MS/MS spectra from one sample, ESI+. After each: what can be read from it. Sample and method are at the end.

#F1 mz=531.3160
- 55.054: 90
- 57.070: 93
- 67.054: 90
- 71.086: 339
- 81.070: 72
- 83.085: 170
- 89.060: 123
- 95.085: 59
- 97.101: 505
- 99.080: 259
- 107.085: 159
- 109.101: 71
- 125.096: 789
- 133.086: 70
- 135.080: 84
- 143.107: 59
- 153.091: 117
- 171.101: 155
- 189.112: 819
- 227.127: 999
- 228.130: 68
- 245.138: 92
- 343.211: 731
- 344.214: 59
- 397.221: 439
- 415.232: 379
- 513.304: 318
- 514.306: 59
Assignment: The ion is C27H47O10+. Class: Glycerolipids. RT 388 s.
Peak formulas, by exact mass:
- 513.304 C27H45O9+
- 415.232 C21H35O8+
- 397.221 C21H33O7+
- 343.211 C18H31O6+
- 245.138 C12H21O5+
- 227.127 C12H19O4+
- 189.112 C9H17O4+
- 171.101 C9H15O3+
- 153.091 C9H13O2+
- 143.107 C8H15O2+
- 135.080 C9H11O+
- 133.086 C6H13O3+
- 125.096 C8H13O+
- 109.101 C8H13+
- 107.085 C8H11+
- 99.080 C6H11O+
- 97.101 C7H13+
- 95.085 C7H11+
- 89.060 C4H9O2+
- 83.085 C6H11+
- 81.070 C6H9+
- 71.086 C5H11+
- 67.054 C5H7+
- 57.070 C4H9+
- 55.054 C4H7+

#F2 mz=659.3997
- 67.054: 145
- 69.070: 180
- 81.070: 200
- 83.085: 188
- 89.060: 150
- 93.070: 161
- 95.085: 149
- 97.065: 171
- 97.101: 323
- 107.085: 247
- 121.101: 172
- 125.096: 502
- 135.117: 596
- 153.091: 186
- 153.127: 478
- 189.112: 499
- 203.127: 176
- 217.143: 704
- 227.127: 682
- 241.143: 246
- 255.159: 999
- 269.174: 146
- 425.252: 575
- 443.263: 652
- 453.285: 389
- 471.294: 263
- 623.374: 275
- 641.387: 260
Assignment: C34H59O12+; most likely C34H58O12 as [M+H]+. No structure assigned. Class: Glycerolipids. RT 396 s.
Peak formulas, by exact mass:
- 641.387 C34H57O11+
- 471.294 C25H43O8+
- 453.285 C25H41O7+
- 443.263 C23H39O8+
- 425.252 C23H37O7+
- 269.174 C15H25O4+
- 255.159 C14H23O4+
- 241.143 C13H21O4+
- 227.127 C12H19O4+
- 217.143 C11H21O4+
- 203.127 C10H19O4+
- 189.112 C9H17O4+
- 153.127 C10H17O+
- 153.091 C9H13O2+
- 135.117 C10H15+
- 125.096 C8H13O+
- 121.101 C9H13+
- 107.085 C8H11+
- 97.101 C7H13+
- 97.065 C6H9O+
- 95.085 C7H11+
- 93.070 C7H9+
- 89.060 C4H9O2+
- 83.085 C6H11+
- 81.070 C6H9+
- 69.070 C5H9+
- 67.054 C5H7+

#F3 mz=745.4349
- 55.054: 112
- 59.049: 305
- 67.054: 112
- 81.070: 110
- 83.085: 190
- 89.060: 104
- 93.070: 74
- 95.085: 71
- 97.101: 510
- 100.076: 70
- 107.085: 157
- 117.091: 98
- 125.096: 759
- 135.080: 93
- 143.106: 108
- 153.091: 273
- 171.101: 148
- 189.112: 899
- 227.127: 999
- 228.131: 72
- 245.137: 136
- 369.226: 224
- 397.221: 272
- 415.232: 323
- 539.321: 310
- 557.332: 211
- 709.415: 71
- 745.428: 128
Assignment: C38H65O14+; most likely C38H64O14 as [M+H]+. No structure assigned. RT 400 s.
Peak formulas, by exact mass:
- 745.428 C38H65O14+ (precursor)
- 709.415 C38H61O12+
- 557.332 C29H49O10+
- 539.321 C29H47O9+
- 415.232 C21H35O8+
- 397.221 C21H33O7+
- 369.226 C20H33O6+
- 245.137 C12H21O5+
- 227.127 C12H19O4+
- 189.112 C9H17O4+
- 171.101 C9H15O3+
- 153.091 C9H13O2+
- 143.106 C8H15O2+
- 135.080 C9H11O+
- 125.096 C8H13O+
- 117.091 C6H13O2+
- 107.085 C8H11+
- 97.101 C7H13+
- 95.085 C7H11+
- 93.070 C7H9+
- 89.060 C4H9O2+
- 83.085 C6H11+
- 81.070 C6H9+
- 67.054 C5H7+
- 59.049 C3H7O+
- 55.054 C4H7+

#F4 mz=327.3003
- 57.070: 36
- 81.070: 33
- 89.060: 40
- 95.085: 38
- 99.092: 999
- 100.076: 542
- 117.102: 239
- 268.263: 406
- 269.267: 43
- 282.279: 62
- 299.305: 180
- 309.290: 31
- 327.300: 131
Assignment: C19H39N2O2+; most likely C19H38N2O2 as [M+H]+. No structure assigned. RT 412 s.
Peak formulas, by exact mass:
- 327.300 C19H39N2O2+ (precursor)
- 299.305 C18H39N2O+
- 282.279 C18H36NO+
- 268.263 C17H34NO+
- 117.102 C5H13N2O+
- 100.076 C5H10NO+
- 99.092 C5H11N2+

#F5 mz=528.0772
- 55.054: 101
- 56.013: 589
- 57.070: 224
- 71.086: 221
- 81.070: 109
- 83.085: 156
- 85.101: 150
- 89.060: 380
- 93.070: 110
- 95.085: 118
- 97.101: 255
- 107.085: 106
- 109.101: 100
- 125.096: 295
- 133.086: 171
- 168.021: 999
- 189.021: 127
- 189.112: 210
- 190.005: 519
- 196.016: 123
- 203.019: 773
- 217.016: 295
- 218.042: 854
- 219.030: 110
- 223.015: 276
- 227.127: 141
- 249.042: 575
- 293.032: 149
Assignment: [M+H]+ of C22H17ClF3N3O7. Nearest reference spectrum Indoxacarb, COC(=O)N(C(=O)N1COC2(C(=O)OC)Cc3cc(Cl)ccc3C2=N1)c1ccc(OC(F)(F)F)cc1; the fit is partial, so an isomer is as likely. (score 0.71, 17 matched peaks). RT 414 s.
Peak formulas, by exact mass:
- 249.042 C12H10ClN2O2+
- 219.030 C8H8FO6+
- 56.013 C2H2NO+

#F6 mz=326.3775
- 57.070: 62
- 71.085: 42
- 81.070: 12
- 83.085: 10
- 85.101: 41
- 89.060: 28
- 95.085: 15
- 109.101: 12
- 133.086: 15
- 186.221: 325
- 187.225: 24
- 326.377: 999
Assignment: Didecyl-dimethylammonium, CCCCCCCCCC[N+](C)(C)CCCCCCCCCC or a close isomer (C22H48N, [M]+). Class: Organonitrogen compounds. RT 430 s.
Structure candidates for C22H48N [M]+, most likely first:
- Didecyl-dimethylammonium, CCCCCCCCCC[N+](C)(C)CCCCCCCCCC (91%)
- none of these (9%)
Peak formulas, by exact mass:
- 326.377 C22H48N+ (precursor)
- 186.221 C12H28N+
- 85.101 C6H13+
- 71.085 C5H11+
- 57.070 C4H9+

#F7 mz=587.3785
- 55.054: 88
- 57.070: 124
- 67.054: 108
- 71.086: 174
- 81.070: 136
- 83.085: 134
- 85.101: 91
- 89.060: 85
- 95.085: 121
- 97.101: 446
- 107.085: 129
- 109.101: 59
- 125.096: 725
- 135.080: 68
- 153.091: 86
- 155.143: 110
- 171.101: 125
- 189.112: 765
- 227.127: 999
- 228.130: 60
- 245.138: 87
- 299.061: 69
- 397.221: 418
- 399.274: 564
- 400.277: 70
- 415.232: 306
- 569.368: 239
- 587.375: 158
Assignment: The ion is C31H55O10+. Another ion of the same compound would help confirm this. RT 451 s.
Peak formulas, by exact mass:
- 587.375 C31H55O10+ (precursor)
- 569.368 C31H53O9+
- 415.232 C21H35O8+
- 399.274 C22H39O6+
- 397.221 C21H33O7+
- 245.138 C12H21O5+
- 227.127 C12H19O4+
- 189.112 C9H17O4+
- 171.101 C9H15O3+
- 155.143 C10H19O+
- 153.091 C9H13O2+
- 135.080 C9H11O+
- 125.096 C8H13O+
- 109.101 C8H13+
- 107.085 C8H11+
- 97.101 C7H13+
- 95.085 C7H11+
- 89.060 C4H9O2+
- 85.101 C6H13+
- 83.085 C6H11+
- 81.070 C6H9+
- 71.086 C5H11+
- 67.054 C5H7+
- 57.070 C4H9+
- 55.054 C4H7+

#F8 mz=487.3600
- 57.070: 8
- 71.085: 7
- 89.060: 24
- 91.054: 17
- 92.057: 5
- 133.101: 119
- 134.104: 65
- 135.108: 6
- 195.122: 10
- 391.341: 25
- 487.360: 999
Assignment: C25H52NaO7+; most likely C25H52O7 as [M+Na]+. No structure assigned. Class: Organooxygen compounds. Another ion of the same compound would help confirm this. RT 456 s.
Peak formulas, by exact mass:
- 487.360 C25H52NaO7+ (precursor)
- 391.341 C22H47O5+
- 195.122 C8H19O5+
- 133.101 C10H13+
- 91.054 C7H7+
- 71.085 C5H11+
- 57.070 C4H9+

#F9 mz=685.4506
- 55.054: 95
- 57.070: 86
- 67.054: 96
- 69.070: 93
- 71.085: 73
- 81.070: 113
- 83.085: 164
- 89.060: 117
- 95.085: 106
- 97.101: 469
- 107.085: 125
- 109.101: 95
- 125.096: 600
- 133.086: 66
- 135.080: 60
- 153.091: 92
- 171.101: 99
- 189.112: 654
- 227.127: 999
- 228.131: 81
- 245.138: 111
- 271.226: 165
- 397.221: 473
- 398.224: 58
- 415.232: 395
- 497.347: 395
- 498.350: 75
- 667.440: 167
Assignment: The ion is C37H65O11+. Another ion of the same compound would help confirm this. RT 462 s.
Peak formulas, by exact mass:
- 667.440 C37H63O10+
- 497.347 C28H49O7+
- 415.232 C21H35O8+
- 397.221 C21H33O7+
- 271.226 C16H31O3+
- 245.138 C12H21O5+
- 227.127 C12H19O4+
- 189.112 C9H17O4+
- 171.101 C9H15O3+
- 153.091 C9H13O2+
- 135.080 C9H11O+
- 125.096 C8H13O+
- 109.101 C8H13+
- 107.085 C8H11+
- 97.101 C7H13+
- 95.085 C7H11+
- 83.085 C6H11+
- 81.070 C6H9+
- 71.085 C5H11+
- 69.070 C5H9+
- 67.054 C5H7+
- 57.070 C4H9+
- 55.054 C4H7+

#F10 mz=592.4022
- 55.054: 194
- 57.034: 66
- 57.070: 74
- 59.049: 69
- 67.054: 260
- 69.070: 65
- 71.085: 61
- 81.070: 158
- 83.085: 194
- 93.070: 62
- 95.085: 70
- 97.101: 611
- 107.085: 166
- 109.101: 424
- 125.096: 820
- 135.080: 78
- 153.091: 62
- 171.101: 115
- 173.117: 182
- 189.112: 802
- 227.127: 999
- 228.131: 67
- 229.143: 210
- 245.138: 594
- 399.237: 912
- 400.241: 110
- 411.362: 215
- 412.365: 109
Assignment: C30H58NO10+; most likely C30H54O10 as [M+NH4]+. No structure assigned. RT 482 s.
Peak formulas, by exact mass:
- 411.362 C29H47O+
- 245.138 C12H21O5+
- 229.143 C12H21O4+
- 227.127 C12H19O4+
- 189.112 C9H17O4+
- 173.117 C9H17O3+
- 171.101 C9H15O3+
- 153.091 C9H13O2+
- 135.080 C9H11O+
- 125.096 C8H13O+
- 109.101 C8H13+
- 107.085 C8H11+
- 97.101 C7H13+
- 95.085 C7H11+
- 93.070 C7H9+
- 83.085 C6H11+
- 81.070 C6H9+
- 71.085 C5H11+
- 69.070 C5H9+
- 67.054 C5H7+
- 59.049 C3H7O+
- 57.070 C4H9+
- 57.034 C3H5O+
- 55.054 C4H7+

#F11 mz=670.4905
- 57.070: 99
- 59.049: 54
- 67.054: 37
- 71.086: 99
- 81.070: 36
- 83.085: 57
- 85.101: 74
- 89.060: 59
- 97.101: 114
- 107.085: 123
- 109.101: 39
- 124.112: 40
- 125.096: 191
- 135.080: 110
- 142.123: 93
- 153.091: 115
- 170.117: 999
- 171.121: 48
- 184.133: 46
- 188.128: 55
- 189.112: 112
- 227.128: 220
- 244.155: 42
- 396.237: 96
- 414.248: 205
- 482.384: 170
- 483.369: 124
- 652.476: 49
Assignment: C37H68NO9+; most likely C37H67NO9 as [M+H]+. No structure assigned. Class: Glycerolipids. RT 529 s.
Peak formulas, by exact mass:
- 652.476 C37H66NO8+
- 482.384 C28H52NO5+
- 414.248 C21H36NO7+
- 396.237 C21H34NO6+
- 244.155 C12H22NO4+
- 227.128 C12H19O4+
- 189.112 C9H17O4+
- 188.128 C9H18NO3+
- 184.133 C10H18NO2+
- 170.117 C9H16NO2+
- 153.091 C9H13O2+
- 142.123 C8H16NO+
- 135.080 C9H11O+
- 125.096 C8H13O+
- 124.112 C8H14N+
- 107.085 C8H11+
- 97.101 C7H13+
- 85.101 C6H13+
- 83.085 C6H11+
- 71.086 C5H11+
- 59.049 C3H7O+
- 57.070 C4H9+

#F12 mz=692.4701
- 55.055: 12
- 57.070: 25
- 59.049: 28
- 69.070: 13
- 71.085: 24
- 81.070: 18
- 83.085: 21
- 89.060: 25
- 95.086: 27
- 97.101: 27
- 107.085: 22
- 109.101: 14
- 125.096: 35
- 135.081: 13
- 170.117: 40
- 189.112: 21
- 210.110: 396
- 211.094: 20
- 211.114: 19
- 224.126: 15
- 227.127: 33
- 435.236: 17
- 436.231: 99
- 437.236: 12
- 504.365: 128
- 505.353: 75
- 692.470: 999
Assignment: C37H67NNaO9+; most likely C37H67NO9 as [M+Na]+. No structure assigned. Class: Glycerolipids. RT 530 s.
Structure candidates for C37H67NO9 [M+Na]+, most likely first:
- CCCCCCCCCCCCCCCC(=O)OCC(COC(=O)CCCCCCCC(N)=O)OC(=O)CCCCCCCC(=O)O (in silico) (13%)
- none of these (87%)
Peak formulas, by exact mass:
- 692.470 C37H67NNaO9+ (precursor)
- 505.353 C30H49O6+
- 504.365 C28H51NNaO5+
- 436.231 C21H35NNaO7+
- 435.236 C22H36NaO7+
- 227.127 C12H19O4+
- 211.094 C9H16NaO4+
- 210.110 C9H17NNaO3+
- 189.112 C9H17O4+
- 170.117 C9H16NO2+
- 125.096 C8H13O+
- 107.085 C8H11+
- 97.101 C7H13+
- 95.086 C7H11+
- 83.085 C6H11+
- 81.070 C6H9+
- 71.085 C5H11+
- 59.049 C3H7O+
- 57.070 C4H9+

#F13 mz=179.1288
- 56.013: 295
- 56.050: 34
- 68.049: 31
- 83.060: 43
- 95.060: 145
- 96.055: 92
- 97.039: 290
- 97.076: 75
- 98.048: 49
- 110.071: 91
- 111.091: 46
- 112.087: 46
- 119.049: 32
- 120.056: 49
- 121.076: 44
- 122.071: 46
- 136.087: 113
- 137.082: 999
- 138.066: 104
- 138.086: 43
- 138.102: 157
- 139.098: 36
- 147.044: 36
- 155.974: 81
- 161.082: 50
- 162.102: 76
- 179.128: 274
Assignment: The ion is C9H15N4+. RT 704 s.
Peak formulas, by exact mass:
- 179.128 C9H15N4+ (precursor)
- 162.102 C9H12N3+
- 138.102 C7H12N3+
- 137.082 C6H9N4+
- 136.087 C7H10N3+
- 122.071 C6H8N3+
- 121.076 C7H9N2+
- 120.056 C6H6N3+
- 112.087 C5H10N3+
- 111.091 C6H11N2+
- 110.071 C5H8N3+
- 97.076 C5H9N2+
- 96.055 C4H6N3+
- 95.060 C5H7N2+
- 83.060 C4H7N2+

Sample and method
Source given for the study: built environment
Acquired on: Q Exactive
Run details: method: C18 positive ESI Q Exactive Plus; setting: research building; extract: 50% ethanol; material: metal surface swab; surface location: garbage_can
Project: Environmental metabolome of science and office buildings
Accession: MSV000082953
